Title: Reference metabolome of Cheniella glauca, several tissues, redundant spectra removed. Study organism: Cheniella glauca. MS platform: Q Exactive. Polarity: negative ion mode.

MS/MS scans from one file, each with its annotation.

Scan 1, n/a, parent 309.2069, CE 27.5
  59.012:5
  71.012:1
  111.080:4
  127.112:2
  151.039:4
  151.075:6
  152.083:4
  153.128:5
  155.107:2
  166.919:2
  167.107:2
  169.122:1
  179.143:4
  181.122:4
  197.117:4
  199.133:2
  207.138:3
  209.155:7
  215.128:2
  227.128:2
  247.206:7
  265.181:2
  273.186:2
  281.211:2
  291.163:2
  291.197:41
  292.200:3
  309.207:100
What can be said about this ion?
Ion formula C18H29O4-; adduct and structure open.

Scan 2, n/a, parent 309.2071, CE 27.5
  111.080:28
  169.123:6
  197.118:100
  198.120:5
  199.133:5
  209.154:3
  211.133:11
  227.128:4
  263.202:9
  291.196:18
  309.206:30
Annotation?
Ion formula C18H29O4-; adduct and structure open.

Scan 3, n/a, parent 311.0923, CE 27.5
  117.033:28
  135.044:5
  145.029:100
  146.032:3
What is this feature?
Ion C18H15O5-, likely [M-H]- of C18H16O5; structure open.

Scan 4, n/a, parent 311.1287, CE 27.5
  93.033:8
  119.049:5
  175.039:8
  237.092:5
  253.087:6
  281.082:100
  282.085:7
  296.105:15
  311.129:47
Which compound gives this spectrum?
Fragment formulas: 281.082 C17H13O4-, 253.087 C16H13O3-, 175.039 C10H7O3-. Ion C19H19O4-, likely [M-H]- of C19H20O4; structure open.
Possible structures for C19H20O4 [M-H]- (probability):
C=CC(C=Cc1ccc(O)cc1)c1cc(O)c(OC)c(OC)c1 0.12
COc1c(C)c(OC)c2c(c1C)OC(c1ccc(O)cc1)C=C2 (in silico) 0.05
not listed 0.83

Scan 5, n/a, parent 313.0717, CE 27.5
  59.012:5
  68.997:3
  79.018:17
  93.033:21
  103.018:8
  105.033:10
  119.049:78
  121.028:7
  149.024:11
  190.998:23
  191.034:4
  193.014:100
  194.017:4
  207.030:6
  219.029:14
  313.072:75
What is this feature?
Fragment formulas: 219.029 C11H7O5-, 207.030 C10H7O5-, 193.014 C9H5O5-, 149.024 C8H5O3-. Ion formula C17H13O6-; adduct and structure open. Likely class: Flavonoids.

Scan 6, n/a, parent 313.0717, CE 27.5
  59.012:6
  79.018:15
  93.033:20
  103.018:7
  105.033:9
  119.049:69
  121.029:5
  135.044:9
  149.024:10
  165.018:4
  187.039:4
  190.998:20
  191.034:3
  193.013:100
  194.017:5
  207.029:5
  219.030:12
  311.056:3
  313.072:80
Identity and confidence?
Ion formula C17H13O6-; adduct and structure open. Likely class: Flavonoids.

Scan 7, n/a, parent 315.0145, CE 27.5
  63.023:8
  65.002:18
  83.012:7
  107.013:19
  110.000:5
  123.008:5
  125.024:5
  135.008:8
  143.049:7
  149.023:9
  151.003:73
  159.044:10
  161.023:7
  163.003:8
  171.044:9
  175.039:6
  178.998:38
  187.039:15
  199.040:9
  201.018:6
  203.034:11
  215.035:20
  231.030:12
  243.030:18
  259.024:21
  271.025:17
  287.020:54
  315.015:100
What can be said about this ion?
Ion C15H7O8-, likely [M-H]- of C15H8O8; structure open.
Possible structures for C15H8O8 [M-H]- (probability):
O=C1C=C(c2oc3cc(O)cc(O)c3c(=O)c2O)C=C(O)C1=O 0.20
O=C1C=CC(c2oc3cc(O)cc(O)c3c(=O)c2O)=C(O)C1=O 0.08
not listed 0.72

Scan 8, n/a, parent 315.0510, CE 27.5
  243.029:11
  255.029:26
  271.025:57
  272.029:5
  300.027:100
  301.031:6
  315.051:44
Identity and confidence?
[M-H]- of 3-O-methylquercetin (C16H12O7); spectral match. COc1c(-c2ccc(O)c(O)c2)oc2cc(O)cc(O)c2c1=O Regioisomers cannot be ruled out by MS2. Compound class: Flavonoids.
